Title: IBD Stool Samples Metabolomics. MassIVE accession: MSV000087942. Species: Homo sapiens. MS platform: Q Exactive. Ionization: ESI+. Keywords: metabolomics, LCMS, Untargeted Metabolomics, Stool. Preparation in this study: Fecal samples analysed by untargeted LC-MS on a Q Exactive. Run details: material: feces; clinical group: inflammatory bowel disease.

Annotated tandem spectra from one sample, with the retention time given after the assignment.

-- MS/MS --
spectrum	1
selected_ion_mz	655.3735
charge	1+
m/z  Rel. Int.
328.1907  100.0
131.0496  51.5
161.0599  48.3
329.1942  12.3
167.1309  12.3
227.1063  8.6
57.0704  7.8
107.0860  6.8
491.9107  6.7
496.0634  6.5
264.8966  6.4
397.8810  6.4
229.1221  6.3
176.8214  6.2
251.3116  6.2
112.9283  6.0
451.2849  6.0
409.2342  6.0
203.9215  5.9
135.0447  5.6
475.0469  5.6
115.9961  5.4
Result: Ion formula C40H51N2O6+; adduct and structure open. Class: Benzodioxoles. Estimated probability 0.95. Retention 5.2 min.
Peak formulas, by exact mass: 57.0704 C4H9+; 107.0860 C8H11+; 131.0496 C9H7O+; 135.0447 C8H7O2+; 161.0599 C10H9O2+; 227.1063 C15H15O2+; 229.1221 C15H17O2+; 328.1907 C20H26NO3+; 409.2342 C21H33N2O6+; 451.2849 C29H39O4+

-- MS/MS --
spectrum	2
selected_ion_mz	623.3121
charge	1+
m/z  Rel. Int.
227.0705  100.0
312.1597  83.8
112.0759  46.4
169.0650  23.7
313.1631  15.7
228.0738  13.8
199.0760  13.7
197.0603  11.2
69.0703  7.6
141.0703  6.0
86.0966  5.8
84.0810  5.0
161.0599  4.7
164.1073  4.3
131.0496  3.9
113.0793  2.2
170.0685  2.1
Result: Ion formula C38H43N2O6+; adduct and structure open. Estimated probability 0.99. Retention 5.0 min.
Peak formulas, by exact mass: 69.0703 C5H9+; 84.0810 C5H10N+; 86.0966 C5H12N+; 112.0759 C6H10NO+; 141.0703 C11H9+; 161.0599 C10H9O2+; 164.1073 C10H14NO+; 169.0650 C12H9O+; 197.0603 C13H9O2+; 199.0760 C13H11O2+; 227.0705 C14H11O3+; 312.1597 C19H22NO3+

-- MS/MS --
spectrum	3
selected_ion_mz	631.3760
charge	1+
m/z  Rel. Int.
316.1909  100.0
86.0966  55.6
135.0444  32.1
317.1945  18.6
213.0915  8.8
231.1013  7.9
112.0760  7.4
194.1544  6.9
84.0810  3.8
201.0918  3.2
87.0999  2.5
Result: Ion formula C38H51N2O6+; adduct and structure open. Estimated probability 0.95. Retention 5.1 min.
Peak formulas, by exact mass: 86.0966 C5H12N+; 112.0760 C6H10NO+; 135.0444 C8H7O2+; 194.1544 C12H20NO+; 213.0915 C14H13O2+; 231.1013 C14H15O3+; 316.1909 C19H26NO3+

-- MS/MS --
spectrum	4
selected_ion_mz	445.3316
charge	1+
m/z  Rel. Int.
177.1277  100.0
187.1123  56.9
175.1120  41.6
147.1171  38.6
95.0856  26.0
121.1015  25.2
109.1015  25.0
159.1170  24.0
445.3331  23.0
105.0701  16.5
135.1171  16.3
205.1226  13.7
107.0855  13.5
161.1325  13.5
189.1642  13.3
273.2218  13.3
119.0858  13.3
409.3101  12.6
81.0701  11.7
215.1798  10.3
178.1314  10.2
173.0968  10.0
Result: C28H45O4+; most likely C28H44O4 as [M+H]+. No structure assigned. Estimated probability 0.85. Retention 4.4 min.
Peak formulas, by exact mass: 81.0701 C6H9+; 95.0856 C7H11+; 105.0701 C8H9+; 107.0855 C8H11+; 109.1015 C8H13+; 119.0858 C9H11+; 121.1015 C9H13+; 135.1171 C10H15+; 147.1171 C11H15+; 159.1170 C12H15+; 161.1325 C12H17+; 173.0968 C12H13O+; 175.1120 C12H15O+; 177.1277 C12H17O+; 187.1123 C13H15O+; 189.1642 C14H21+; 205.1226 C13H17O2+; 215.1798 C16H23+; 273.2218 C19H29O+; 409.3101 C28H41O2+; 445.3331 precursor

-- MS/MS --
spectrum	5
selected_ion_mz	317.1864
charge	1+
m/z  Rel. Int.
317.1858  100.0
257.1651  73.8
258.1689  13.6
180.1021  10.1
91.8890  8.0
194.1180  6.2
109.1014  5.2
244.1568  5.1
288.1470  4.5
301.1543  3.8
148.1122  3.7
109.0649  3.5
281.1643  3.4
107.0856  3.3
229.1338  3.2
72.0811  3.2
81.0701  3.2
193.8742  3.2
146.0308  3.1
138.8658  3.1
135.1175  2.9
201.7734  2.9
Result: C18H25N2O3+; most likely C18H24N2O3 as [M+H]+. No structure assigned. Class: Tetrapyrroles and derivatives. Estimated probability 0.95. Retention 4.2 min.
Peak formulas, by exact mass: 72.0811 C4H10N+; 81.0701 C6H9+; 107.0856 C8H11+; 109.0649 C7H9O+; 109.1014 C8H13+; 148.1122 C10H14N+; 180.1021 C10H14NO2+; 194.1180 C11H16NO2+; 229.1338 C14H17N2O+; 257.1651 C16H21N2O+; 301.1543 C17H21N2O3+; 317.1858 precursor

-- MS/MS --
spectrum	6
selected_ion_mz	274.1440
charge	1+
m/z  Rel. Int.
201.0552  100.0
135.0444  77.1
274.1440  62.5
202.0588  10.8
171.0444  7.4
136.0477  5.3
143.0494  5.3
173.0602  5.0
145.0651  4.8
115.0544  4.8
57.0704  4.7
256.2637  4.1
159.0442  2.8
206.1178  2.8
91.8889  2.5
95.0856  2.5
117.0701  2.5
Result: Level 2: Piperlonguminine | C16H19NO3 | [M+H]+ | CC(C)CNC(=O)C=CC=Cc1ccc2c(c1)OCO2. Retention 4.5 min.
Peak formulas, by exact mass: 57.0704 C4H9+ (*CC(C)C); 115.0544 C9H7+; 117.0701 C9H9+; 135.0444 C8H7O2+; 143.0494 C10H7O+; 145.0651 C10H9O+; 159.0442 C10H7O2+; 171.0444 C11H7O2+; 173.0602 C11H9O2+ (*C=CC=Cc1ccc2c(c1)OCO2); 201.0552 C12H9O3+ (*C(=O)C=CC=Cc1ccc2c(c1)OCO2); 206.1178 C12H16NO2+; 274.1440 precursor

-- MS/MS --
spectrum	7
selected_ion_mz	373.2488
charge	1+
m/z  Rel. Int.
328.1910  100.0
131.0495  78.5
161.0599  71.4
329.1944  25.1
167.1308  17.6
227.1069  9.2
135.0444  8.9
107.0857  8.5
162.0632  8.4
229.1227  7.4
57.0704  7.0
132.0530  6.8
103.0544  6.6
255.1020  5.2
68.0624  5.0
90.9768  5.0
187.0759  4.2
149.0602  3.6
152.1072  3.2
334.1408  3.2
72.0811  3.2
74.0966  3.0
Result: C22H33N2O3+; most likely C22H32N2O3 as [M+H]+. No structure assigned. Estimated probability 0.94. Retention 5.2 min.
Peak formulas, by exact mass: 57.0704 C4H9+; 103.0544 C8H7+; 107.0857 C8H11+; 131.0495 C9H7O+; 135.0444 C8H7O2+; 161.0599 C10H9O2+; 187.0759 C12H11O2+; 227.1069 C15H15O2+; 229.1227 C15H17O2+; 328.1910 C20H26NO3+

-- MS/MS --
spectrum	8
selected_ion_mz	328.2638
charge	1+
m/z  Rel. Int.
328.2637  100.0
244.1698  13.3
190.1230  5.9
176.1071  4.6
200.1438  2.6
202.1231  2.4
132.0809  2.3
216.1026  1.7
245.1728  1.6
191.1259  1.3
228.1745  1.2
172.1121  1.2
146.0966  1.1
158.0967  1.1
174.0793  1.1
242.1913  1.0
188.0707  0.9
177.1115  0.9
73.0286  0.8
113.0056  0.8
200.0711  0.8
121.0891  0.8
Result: Ion formula C22H34NO+; adduct and structure open. Estimated probability 0.99. Retention 4.3 min.
Peak formulas, by exact mass: 132.0809 C9H10N+; 146.0966 C10H12N+; 158.0967 C11H12N+; 172.1121 C12H14N+; 176.1071 C11H14NO+; 190.1230 C12H16NO+; 200.1438 C14H18N+; 202.1231 C13H16NO+; 228.1745 C16H22N+; 242.1913 C17H24N+; 244.1698 C16H22NO+; 328.2637 precursor

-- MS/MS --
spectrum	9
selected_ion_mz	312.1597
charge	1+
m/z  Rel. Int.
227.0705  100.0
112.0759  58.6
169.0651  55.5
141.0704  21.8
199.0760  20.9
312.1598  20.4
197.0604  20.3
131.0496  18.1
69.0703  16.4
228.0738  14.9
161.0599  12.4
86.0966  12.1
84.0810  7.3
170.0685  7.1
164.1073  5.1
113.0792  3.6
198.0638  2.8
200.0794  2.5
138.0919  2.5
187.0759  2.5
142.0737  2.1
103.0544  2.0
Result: Ion formula C19H22NO3+; adduct and structure open. Estimated probability 1.00. Retention 5.0 min.
Peak formulas, by exact mass: 69.0703 C5H9+; 84.0810 C5H10N+; 86.0966 C5H12N+; 112.0759 C6H10NO+; 131.0496 C9H7O+; 141.0704 C11H9+; 161.0599 C10H9O2+; 164.1073 C10H14NO+; 169.0651 C12H9O+; 197.0604 C13H9O2+; 199.0760 C13H11O2+; 227.0705 C14H11O3+; 312.1598 precursor

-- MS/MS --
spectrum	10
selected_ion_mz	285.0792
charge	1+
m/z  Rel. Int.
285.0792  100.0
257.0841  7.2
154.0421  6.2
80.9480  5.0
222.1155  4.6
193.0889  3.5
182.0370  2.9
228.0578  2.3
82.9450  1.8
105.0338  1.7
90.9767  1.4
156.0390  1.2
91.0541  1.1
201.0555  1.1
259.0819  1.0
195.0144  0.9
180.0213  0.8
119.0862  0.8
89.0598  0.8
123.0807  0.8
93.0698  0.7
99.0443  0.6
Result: C16H14ClN2O+; most likely C16H13ClN2O as [M+H]+. No structure assigned. Estimated probability 0.98. Retention 4.3 min.
Peak formulas, by exact mass: 91.0541 C7H7+; 93.0698 C7H9+; 105.0338 C7H5O+; 119.0862 C9H11+; 123.0807 C8H11O+; 154.0421 C8H9ClN+; 180.0213 C9H7ClNO+; 182.0370 C9H9ClNO+; 193.0889 C14H11N+•; 222.1155 C15H14N2+•; 228.0578 C14H11ClN+; 257.0841 C15H14ClN2+; 285.0792 precursor

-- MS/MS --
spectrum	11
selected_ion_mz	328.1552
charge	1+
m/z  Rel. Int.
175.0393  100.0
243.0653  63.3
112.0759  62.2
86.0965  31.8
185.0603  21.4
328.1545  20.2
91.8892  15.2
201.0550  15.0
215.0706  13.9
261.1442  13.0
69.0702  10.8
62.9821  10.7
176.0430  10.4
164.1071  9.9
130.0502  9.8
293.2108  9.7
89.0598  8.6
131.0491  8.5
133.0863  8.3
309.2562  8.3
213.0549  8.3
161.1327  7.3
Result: C19H22NO4+; most likely C19H21NO4 as [M+H]+. No structure assigned. Class: Benzodioxoles. Estimated probability 0.92. Retention 4.5 min.
Peak formulas, by exact mass: 69.0702 C5H9+; 86.0965 C5H12N+; 112.0759 C6H10NO+; 130.0502 C5H8NO3+; 131.0491 C9H7O+; 161.1327 C12H17+; 164.1071 C10H14NO+; 175.0393 C10H7O3+; 185.0603 C12H9O2+; 201.0550 C12H9O3+; 213.0549 C13H9O3+; 215.0706 C13H11O3+; 243.0653 C14H11O4+; 328.1545 precursor

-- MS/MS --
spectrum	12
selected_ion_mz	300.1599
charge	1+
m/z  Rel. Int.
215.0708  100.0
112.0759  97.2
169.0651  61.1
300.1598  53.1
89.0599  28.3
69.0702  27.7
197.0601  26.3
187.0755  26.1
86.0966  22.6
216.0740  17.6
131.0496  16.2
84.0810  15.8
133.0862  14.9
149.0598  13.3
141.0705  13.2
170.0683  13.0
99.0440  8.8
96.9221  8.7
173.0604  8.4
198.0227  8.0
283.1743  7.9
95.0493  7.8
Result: C18H22NO3+; most likely C18H21NO3 as [M+H]+. No structure assigned. Estimated probability 0.95. Retention 4.0 min.
Peak formulas, by exact mass: 69.0702 C5H9+; 84.0810 C5H10N+; 86.0966 C5H12N+; 95.0493 C6H7O+; 99.0440 C5H7O2+; 112.0759 C6H10NO+; 131.0496 C9H7O+; 141.0705 C11H9+; 149.0598 C9H9O2+; 169.0651 C12H9O+; 173.0604 C11H9O2+; 187.0755 C12H11O2+; 197.0601 C13H9O2+; 215.0708 C13H11O3+; 300.1598 precursor
Ranked candidates for C18H21NO3 [M+H]+: O=C(C=CC=CC=Cc1ccc(O)c(O)c1)N1CCCCC1 (0.45); O=C(CC=CC=Cc1ccc2c(c1)OCO2)N1CCCCC1 (0.09); other (0.46)
